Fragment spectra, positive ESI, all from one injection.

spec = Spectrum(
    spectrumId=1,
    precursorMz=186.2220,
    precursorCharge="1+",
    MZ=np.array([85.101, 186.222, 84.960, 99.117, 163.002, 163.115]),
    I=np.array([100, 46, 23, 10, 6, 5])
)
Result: Composition C12H28N+; not identified further. Class: Organonitrogen compounds. Elutes at 211 s.
Peak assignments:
  m/z 85.101 C6H13+
  m/z 99.117 C7H15+ (loss of C5H13N)
  m/z 186.222 C12H28N+ precursor

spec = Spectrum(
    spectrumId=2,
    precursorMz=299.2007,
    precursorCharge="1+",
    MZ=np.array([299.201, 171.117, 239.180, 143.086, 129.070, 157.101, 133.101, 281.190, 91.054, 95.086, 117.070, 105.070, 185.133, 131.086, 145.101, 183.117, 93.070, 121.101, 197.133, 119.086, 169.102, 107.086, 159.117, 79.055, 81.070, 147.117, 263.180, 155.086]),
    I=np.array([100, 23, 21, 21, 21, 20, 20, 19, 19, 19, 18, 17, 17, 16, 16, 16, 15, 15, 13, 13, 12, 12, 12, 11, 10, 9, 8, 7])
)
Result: Composition C20H27O2+; not identified further. Elutes at 243 s.
Peak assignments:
  m/z 79.055 C6H7+
  m/z 81.070 C6H9+
  m/z 91.054 C7H7+
  m/z 93.070 C7H9+
  m/z 95.086 C7H11+
  m/z 105.070 C8H9+
  m/z 107.086 C8H11+
  m/z 117.070 C9H9+
  m/z 119.086 C9H11+
  m/z 121.101 C9H13+
  m/z 129.070 C10H9+
  m/z 131.086 C10H11+
  m/z 133.101 C10H13+
  m/z 143.086 C11H11+
  m/z 145.101 C11H13+
  m/z 147.117 C11H15+
  m/z 155.086 C12H11+
  m/z 157.101 C12H13+
  m/z 159.117 C12H15+
  m/z 169.102 C13H13+
  m/z 171.117 C13H15+
  m/z 183.117 C14H15+
  m/z 185.133 C14H17+
  m/z 197.133 C15H17+
  m/z 239.180 C18H23+ (loss of C2H4O2)
  m/z 263.180 C20H23+ (loss of 2 H2O)
  m/z 281.190 C20H25O+ (loss of H2O)
  m/z 299.201 C20H27O2+ precursor

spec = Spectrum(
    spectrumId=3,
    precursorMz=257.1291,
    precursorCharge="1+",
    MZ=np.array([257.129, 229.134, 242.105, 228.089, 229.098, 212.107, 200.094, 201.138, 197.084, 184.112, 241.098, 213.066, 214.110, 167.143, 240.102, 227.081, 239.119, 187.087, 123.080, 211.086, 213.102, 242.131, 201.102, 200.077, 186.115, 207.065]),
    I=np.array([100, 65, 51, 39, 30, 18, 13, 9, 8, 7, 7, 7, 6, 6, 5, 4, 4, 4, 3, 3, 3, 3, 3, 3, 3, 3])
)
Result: Composition C15H17N2O2+; not identified further. Elutes at 194 s.
Peak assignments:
  m/z 123.080 C8H11O+
  m/z 184.112 C13H14N+ (loss of C2H3NO2)
  m/z 187.087 C11H11N2O+ (loss of C4H6O)
  m/z 197.084 C13H11NO+•
  m/z 201.102 C12H13N2O+ (loss of C3H4O)
  m/z 201.138 C13H17N2+ (loss of C2O2)
  m/z 212.107 C14H14NO+ (loss of CH3NO)
  m/z 213.066 C12H9N2O2+ (loss of C3H8)
  m/z 213.102 C13H13N2O+ (loss of C2H4O)
  m/z 227.081 C13H11N2O2+ (loss of C2H6)
  m/z 228.089 C13H12N2O2+•
  m/z 229.098 C13H13N2O2+ (loss of C2H4)
  m/z 229.134 C14H17N2O+ (loss of CO)
  m/z 239.119 C15H15N2O+ (loss of H2O)
  m/z 240.102 C15H14NO2+ (loss of NH3)
  m/z 241.098 C14H13N2O2+ (loss of CH4)
  m/z 242.105 C14H14N2O2+•
  m/z 257.129 C15H17N2O2+ precursor

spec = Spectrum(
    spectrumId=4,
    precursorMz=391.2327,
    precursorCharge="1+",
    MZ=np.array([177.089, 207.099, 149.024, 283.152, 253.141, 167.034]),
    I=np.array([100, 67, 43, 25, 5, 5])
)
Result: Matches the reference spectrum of Hexa(methoxymethyl)melamine. Formula C15H30N6O6, ion [M+H]+, structure COCN(COC)c1nc(N(COC)COC)nc(N(COC)COC)n1. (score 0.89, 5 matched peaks). Elutes at 211 s.
Peak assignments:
  m/z 177.089 C7H9N6+
  m/z 207.099 C8H11N6O+
  m/z 253.141 C9H21N2O6+
  m/z 283.152 C13H21N3O4+•

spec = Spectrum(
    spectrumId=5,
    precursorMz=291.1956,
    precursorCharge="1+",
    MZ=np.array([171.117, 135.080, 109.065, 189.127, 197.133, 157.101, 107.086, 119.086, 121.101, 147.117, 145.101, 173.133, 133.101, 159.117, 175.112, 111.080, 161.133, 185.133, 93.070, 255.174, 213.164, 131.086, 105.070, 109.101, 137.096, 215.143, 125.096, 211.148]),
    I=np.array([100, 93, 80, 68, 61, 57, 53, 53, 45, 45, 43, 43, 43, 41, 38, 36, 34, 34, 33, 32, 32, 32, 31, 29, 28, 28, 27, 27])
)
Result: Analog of androstanedione (CC12CCC3C(CCC4CC(=O)CCC43C)C1CCC2=O); mass difference +1.9793, +O -CH2. Likely C18H26O3, observed as [M+H]+. The scaffold is a hypothesis. Elutes at 226 s.
Peak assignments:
  m/z 93.070 C7H9+
  m/z 105.070 C8H9+
  m/z 107.086 C8H11+
  m/z 109.065 C7H9O+
  m/z 109.101 C8H13+
  m/z 111.080 C7H11O+
  m/z 119.086 C9H11+
  m/z 121.101 C9H13+
  m/z 131.086 C10H11+
  m/z 133.101 C10H13+
  m/z 135.080 C9H11O+
  m/z 137.096 C9H13O+
  m/z 145.101 C11H13+
  m/z 147.117 C11H15+
  m/z 157.101 C12H13+
  m/z 159.117 C12H15+
  m/z 161.133 C12H17+
  m/z 171.117 C13H15+
  m/z 173.133 C13H17+
  m/z 175.112 C12H15O+
  m/z 185.133 C14H17+
  m/z 189.127 C13H17O+
  m/z 197.133 C15H17+ (loss of C3H10O3)
  m/z 211.148 C16H19+ (loss of C2H8O3)
  m/z 213.164 C16H21+ (loss of C2H6O3)
  m/z 215.143 C15H19O+ (loss of C3H8O2)
  m/z 255.174 C18H23O+ (loss of 2 H2O)

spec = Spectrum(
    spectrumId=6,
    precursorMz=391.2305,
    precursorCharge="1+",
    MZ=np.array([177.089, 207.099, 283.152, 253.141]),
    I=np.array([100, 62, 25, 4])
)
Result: C15H30N6O6, seen as [M+H]+. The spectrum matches Hexa(methoxymethyl)melamine, COCN(COC)c1nc(N(COC)COC)nc(N(COC)COC)n1 (MSI level 2). Compound class: Organic nitrogen compounds > Organonitrogen compounds. Elutes at 208 s.
Peak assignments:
  m/z 177.089 C7H9N6+
  m/z 207.099 C8H11N6O+
  m/z 283.152 C13H21N3O4+•

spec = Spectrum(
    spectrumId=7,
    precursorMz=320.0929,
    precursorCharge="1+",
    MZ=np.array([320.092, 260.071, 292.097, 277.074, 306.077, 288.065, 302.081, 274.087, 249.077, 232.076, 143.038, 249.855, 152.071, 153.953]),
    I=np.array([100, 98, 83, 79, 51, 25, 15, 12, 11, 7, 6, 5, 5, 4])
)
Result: Composition C19H14NO4+; not identified further. Elutes at 209 s.
Peak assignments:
  m/z 232.076 C16H10NO+ (loss of C3H4O3)
  m/z 260.071 C17H10NO2+ (loss of C2H4O2)
  m/z 274.087 C18H12NO2+ (loss of CH2O2)
  m/z 277.074 C17H11NO3+•
  m/z 288.065 C18H10NO3+ (loss of CH4O)
  m/z 292.097 C18H14NO3+ (loss of CO)
  m/z 302.081 C19H12NO3+ (loss of H2O)
  m/z 306.077 C18H12NO4+ (loss of CH2)
  m/z 320.092 C19H14NO4+ precursor

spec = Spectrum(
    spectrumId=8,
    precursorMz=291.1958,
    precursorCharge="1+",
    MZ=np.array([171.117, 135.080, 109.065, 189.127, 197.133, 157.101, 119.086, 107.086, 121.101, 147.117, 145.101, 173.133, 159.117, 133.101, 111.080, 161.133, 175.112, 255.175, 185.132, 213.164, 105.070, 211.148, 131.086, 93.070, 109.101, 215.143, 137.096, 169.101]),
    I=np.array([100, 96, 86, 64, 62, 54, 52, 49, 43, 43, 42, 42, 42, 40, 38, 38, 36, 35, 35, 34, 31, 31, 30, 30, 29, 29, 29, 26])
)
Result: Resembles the [M+H]+ spectrum of androstanedione (CC12CCC3C(CCC4CC(=O)CCC43C)C1CCC2=O, m/z 289.2162); the precursor differs by +O -CH2. So [M+H]+ of C18H26O3. The formula is firmer than the structure. Elutes at 232 s.
Peak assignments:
  m/z 93.070 C7H9+
  m/z 105.070 C8H9+
  m/z 107.086 C8H11+
  m/z 109.065 C7H9O+
  m/z 109.101 C8H13+
  m/z 111.080 C7H11O+
  m/z 119.086 C9H11+
  m/z 121.101 C9H13+
  m/z 131.086 C10H11+
  m/z 133.101 C10H13+
  m/z 135.080 C9H11O+
  m/z 137.096 C9H13O+
  m/z 145.101 C11H13+
  m/z 147.117 C11H15+
  m/z 157.101 C12H13+
  m/z 159.117 C12H15+
  m/z 161.133 C12H17+
  m/z 171.117 C13H15+
  m/z 173.133 C13H17+
  m/z 175.112 C12H15O+
  m/z 185.132 C14H17+
  m/z 189.127 C13H17O+
  m/z 197.133 C15H17+ (loss of C3H10O3)
  m/z 211.148 C16H19+ (loss of C2H8O3)
  m/z 213.164 C16H21+ (loss of C2H6O3)
  m/z 215.143 C15H19O+ (loss of C3H8O2)
  m/z 255.175 C18H23O+ (loss of 2 H2O)

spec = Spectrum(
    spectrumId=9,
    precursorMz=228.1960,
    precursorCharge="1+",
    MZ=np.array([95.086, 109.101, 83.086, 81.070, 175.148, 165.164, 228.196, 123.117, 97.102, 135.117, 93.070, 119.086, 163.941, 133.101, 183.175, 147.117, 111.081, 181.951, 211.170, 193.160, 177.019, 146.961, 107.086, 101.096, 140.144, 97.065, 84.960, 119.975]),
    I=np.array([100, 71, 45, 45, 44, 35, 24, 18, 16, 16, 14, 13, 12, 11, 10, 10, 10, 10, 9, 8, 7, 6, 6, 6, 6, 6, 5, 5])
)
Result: Composition C13H26NO2+; not identified further. Class: Fatty Acyls. Elutes at 222 s.
Peak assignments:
  m/z 81.070 C6H9+
  m/z 83.086 C6H11+
  m/z 93.070 C7H9+
  m/z 95.086 C7H11+
  m/z 97.065 C6H9O+
  m/z 97.102 C7H13+
  m/z 101.096 C6H13O+
  m/z 107.086 C8H11+
  m/z 109.101 C8H13+
  m/z 111.081 C7H11O+
  m/z 119.086 C9H11+
  m/z 123.117 C9H15+
  m/z 133.101 C10H13+ (loss of C3H13NO2)
  m/z 135.117 C10H15+ (loss of C3H11NO2)
  m/z 140.144 C9H18N+ (loss of C4H8O2)
  m/z 147.117 C11H15+ (loss of C2H11NO2)
  m/z 165.164 C12H21+ (loss of CH5NO2)
  m/z 175.148 C13H19+ (loss of 2 H2O + NH3)
  m/z 183.175 C12H23O+ (loss of CH3NO)
  m/z 193.160 C13H21O+ (loss of H2O + NH3)
  m/z 211.170 C13H23O2+ (loss of NH3)
  m/z 228.196 C13H26NO2+ precursor

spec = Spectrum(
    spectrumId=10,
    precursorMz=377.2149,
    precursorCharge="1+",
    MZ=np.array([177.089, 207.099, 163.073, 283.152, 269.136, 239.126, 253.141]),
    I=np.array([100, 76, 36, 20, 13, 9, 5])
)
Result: Level 2: C14H28N6O6 | [M+H]+ | n1c(N(CO)COC)nc(N(COC)COC)nc1N(COC)COC. Elutes at 209 s.
Peak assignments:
  m/z 163.073 C6H7N6+
  m/z 177.089 C7H9N6+
  m/z 207.099 C8H11N6O+
  m/z 253.141 C9H21N2O6+
  m/z 269.136 C12H19N3O4+•
  m/z 283.152 C11H19N6O3+ (loss of C3H10O3)

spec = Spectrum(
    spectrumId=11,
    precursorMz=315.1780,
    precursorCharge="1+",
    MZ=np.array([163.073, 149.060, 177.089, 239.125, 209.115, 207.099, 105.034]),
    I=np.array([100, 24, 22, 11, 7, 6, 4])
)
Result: Composition C12H23N6O4+; not identified further. This ion alone may not settle the call. Elutes at 190 s.
Peak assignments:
  m/z 105.034 C7H5O+
  m/z 163.073 C6H7N6+
  m/z 209.115 C8H13N6O+
  m/z 239.125 C9H15N6O2+ (loss of C3H8O2)

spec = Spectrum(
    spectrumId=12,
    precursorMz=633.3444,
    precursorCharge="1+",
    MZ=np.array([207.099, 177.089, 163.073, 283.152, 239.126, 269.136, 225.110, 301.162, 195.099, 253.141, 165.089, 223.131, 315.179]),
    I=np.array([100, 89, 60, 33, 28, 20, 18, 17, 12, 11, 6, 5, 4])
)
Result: No confident match or formula. Elutes at 211 s.

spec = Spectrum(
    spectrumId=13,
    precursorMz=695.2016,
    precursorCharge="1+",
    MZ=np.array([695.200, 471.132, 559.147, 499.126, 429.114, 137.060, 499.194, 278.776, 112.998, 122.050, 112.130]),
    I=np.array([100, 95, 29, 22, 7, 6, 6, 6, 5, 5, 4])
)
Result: Unknown. Elutes at 235 s.

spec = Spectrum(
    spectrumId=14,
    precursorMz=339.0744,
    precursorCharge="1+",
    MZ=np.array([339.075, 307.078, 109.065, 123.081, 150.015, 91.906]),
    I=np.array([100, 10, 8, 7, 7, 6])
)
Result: Not annotated. Elutes at 221 s.

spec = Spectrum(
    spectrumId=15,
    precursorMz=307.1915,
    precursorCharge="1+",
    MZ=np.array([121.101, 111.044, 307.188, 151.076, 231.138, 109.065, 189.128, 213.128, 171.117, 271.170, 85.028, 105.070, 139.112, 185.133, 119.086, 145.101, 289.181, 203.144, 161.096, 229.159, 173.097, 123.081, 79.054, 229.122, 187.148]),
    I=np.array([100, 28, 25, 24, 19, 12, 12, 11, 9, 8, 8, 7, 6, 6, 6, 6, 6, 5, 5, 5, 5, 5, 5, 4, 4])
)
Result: Composition C18H27O4+; not identified further. Elutes at 192 s.
Peak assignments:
  m/z 79.054 C6H7+
  m/z 85.028 C4H5O2+
  m/z 105.070 C8H9+
  m/z 109.065 C7H9O+
  m/z 111.044 C6H7O2+
  m/z 119.086 C9H11+
  m/z 121.101 C9H13+
  m/z 123.081 C8H11O+
  m/z 139.112 C9H15O+
  m/z 145.101 C11H13+
  m/z 151.076 C9H11O2+
  m/z 161.096 C11H13O+
  m/z 171.117 C13H15+
  m/z 173.097 C12H13O+
  m/z 185.133 C14H17+
  m/z 187.148 C14H19+
  m/z 189.128 C13H17O+
  m/z 203.144 C14H19O+
  m/z 213.128 C15H17O+ (loss of C3H10O3)
  m/z 229.122 C15H17O2+ (loss of C3H10O2)
  m/z 229.159 C16H21O+ (loss of C2H6O3)
  m/z 231.138 C15H19O2+ (loss of C3H8O2)
  m/z 271.170 C18H23O2+ (loss of 2 H2O)
  m/z 289.181 C18H25O3+ (loss of H2O)
  m/z 307.188 C18H27O4+ precursor

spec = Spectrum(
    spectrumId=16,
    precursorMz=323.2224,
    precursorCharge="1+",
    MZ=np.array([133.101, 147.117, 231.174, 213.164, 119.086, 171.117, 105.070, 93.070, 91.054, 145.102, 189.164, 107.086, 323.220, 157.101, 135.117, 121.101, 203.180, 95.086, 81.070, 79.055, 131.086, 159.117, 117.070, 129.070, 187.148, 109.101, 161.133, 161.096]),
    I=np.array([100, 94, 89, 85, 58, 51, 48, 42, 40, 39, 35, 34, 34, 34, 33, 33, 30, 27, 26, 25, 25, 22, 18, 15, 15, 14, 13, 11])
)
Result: Composition C19H31O4+; not identified further. Elutes at 243 s.
Peak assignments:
  m/z 79.055 C6H7+
  m/z 81.070 C6H9+
  m/z 91.054 C7H7+
  m/z 93.070 C7H9+
  m/z 95.086 C7H11+
  m/z 105.070 C8H9+
  m/z 107.086 C8H11+
  m/z 109.101 C8H13+
  m/z 117.070 C9H9+
  m/z 119.086 C9H11+
  m/z 121.101 C9H13+
  m/z 129.070 C10H9+
  m/z 131.086 C10H11+
  m/z 133.101 C10H13+
  m/z 135.117 C10H15+
  m/z 145.102 C11H13+
  m/z 147.117 C11H15+
  m/z 157.101 C12H13+
  m/z 159.117 C12H15+
  m/z 161.096 C11H13O+
  m/z 161.133 C12H17+
  m/z 171.117 C13H15+
  m/z 187.148 C14H19+
  m/z 189.164 C14H21+
  m/z 203.180 C15H23+
  m/z 213.164 C16H21+
  m/z 231.174 C16H23O+ (loss of C3H8O3)
  m/z 323.220 C19H31O4+ precursor

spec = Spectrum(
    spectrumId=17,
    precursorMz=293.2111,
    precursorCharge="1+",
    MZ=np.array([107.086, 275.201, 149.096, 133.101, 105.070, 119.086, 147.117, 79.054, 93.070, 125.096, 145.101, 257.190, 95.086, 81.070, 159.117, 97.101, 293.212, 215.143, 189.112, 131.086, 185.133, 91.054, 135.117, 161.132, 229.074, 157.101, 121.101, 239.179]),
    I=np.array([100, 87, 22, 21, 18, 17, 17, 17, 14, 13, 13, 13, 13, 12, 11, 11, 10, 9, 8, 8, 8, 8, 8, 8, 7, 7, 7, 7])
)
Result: Composition C18H29O3+; not identified further. Elutes at 235 s.
Peak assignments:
  m/z 79.054 C6H7+
  m/z 81.070 C6H9+
  m/z 91.054 C7H7+
  m/z 93.070 C7H9+
  m/z 95.086 C7H11+
  m/z 97.101 C7H13+
  m/z 105.070 C8H9+
  m/z 107.086 C8H11+
  m/z 119.086 C9H11+
  m/z 121.101 C9H13+
  m/z 125.096 C8H13O+
  m/z 131.086 C10H11+
  m/z 133.101 C10H13+
  m/z 135.117 C10H15+
  m/z 145.101 C11H13+
  m/z 147.117 C11H15+
  m/z 149.096 C10H13O+
  m/z 157.101 C12H13+
  m/z 159.117 C12H15+
  m/z 161.132 C12H17+
  m/z 215.143 C15H19O+ (loss of C3H10O2)
  m/z 239.179 C18H23+ (loss of 3 H2O)
  m/z 257.190 C18H25O+ (loss of 2 H2O)
  m/z 275.201 C18H27O2+ (loss of H2O)
  m/z 293.212 C18H29O3+ precursor

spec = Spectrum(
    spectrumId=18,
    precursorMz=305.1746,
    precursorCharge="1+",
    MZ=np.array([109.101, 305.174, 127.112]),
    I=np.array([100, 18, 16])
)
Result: Composition C18H25O4+; not identified further. Elutes at 196 s.
Peak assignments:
  m/z 109.101 C8H13+
  m/z 127.112 C8H15O+
  m/z 305.174 C18H25O4+ precursor

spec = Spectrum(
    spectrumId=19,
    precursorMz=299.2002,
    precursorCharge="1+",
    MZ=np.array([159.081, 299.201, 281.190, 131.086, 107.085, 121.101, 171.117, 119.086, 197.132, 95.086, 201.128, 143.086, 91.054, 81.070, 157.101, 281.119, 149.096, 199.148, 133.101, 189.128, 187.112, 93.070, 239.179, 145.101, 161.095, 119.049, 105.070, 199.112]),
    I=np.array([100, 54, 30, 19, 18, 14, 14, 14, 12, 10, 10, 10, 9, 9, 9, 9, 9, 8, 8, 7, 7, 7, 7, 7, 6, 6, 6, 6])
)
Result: Composition C20H27O2+; not identified further. Elutes at 232 s.
Peak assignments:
  m/z 81.070 C6H9+
  m/z 91.054 C7H7+
  m/z 93.070 C7H9+
  m/z 95.086 C7H11+
  m/z 105.070 C8H9+
  m/z 107.085 C8H11+
  m/z 119.049 C8H7O+
  m/z 119.086 C9H11+
  m/z 121.101 C9H13+
  m/z 131.086 C10H11+
  m/z 133.101 C10H13+
  m/z 143.086 C11H11+
  m/z 145.101 C11H13+
  m/z 149.096 C10H13O+
  m/z 157.101 C12H13+
  m/z 159.081 C11H11O+
  m/z 171.117 C13H15+
  m/z 187.112 C13H15O+
  m/z 189.128 C13H17O+
  m/z 197.132 C15H17+
  m/z 199.112 C14H15O+
  m/z 199.148 C15H19+
  m/z 201.128 C14H17O+ (loss of C6H10O)
  m/z 239.179 C18H23+ (loss of C2H4O2)
  m/z 281.190 C20H25O+ (loss of H2O)
  m/z 299.201 C20H27O2+ precursor

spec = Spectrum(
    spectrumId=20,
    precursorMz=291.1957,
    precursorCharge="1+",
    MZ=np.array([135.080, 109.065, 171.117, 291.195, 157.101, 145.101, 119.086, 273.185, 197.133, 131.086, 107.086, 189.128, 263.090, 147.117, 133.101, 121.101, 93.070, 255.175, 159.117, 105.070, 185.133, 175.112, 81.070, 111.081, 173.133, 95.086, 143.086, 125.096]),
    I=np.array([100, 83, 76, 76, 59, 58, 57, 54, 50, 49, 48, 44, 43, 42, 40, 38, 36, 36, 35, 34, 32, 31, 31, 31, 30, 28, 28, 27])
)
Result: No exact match. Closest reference: Normethandrone, CC1(O)CCC2C3CCC4=CC(=O)CCC4C3CCC21C ([M+H]+ 289.2162), shifted by +1.9793 (+O -CH2). Likely C18H26O3, observed as [M+H]+. The scaffold is a hypothesis. Elutes at 238 s.
Peak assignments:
  m/z 81.070 C6H9+
  m/z 93.070 C7H9+
  m/z 95.086 C7H11+
  m/z 105.070 C8H9+
  m/z 107.086 C8H11+
  m/z 109.065 C7H9O+
  m/z 111.081 C7H11O+
  m/z 119.086 C9H11+
  m/z 121.101 C9H13+
  m/z 125.096 C8H13O+
  m/z 131.086 C10H11+
  m/z 133.101 C10H13+
  m/z 135.080 C9H11O+
  m/z 143.086 C11H11+
  m/z 145.101 C11H13+
  m/z 147.117 C11H15+
  m/z 157.101 C12H13+
  m/z 159.117 C12H15+
  m/z 171.117 C13H15+
  m/z 173.133 C13H17+
  m/z 175.112 C12H15O+
  m/z 185.133 C14H17+
  m/z 197.133 C15H17+ (loss of C3H10O3)
  m/z 255.175 C18H23O+ (loss of 2 H2O)
  m/z 273.185 C18H25O2+ (loss of H2O)
  m/z 291.195 C18H27O3+ precursor

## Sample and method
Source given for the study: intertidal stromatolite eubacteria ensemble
MS platform: Q Exactive
Preparation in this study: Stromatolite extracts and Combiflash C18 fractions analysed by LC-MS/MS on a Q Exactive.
Sample: setting: intertidal pool
Data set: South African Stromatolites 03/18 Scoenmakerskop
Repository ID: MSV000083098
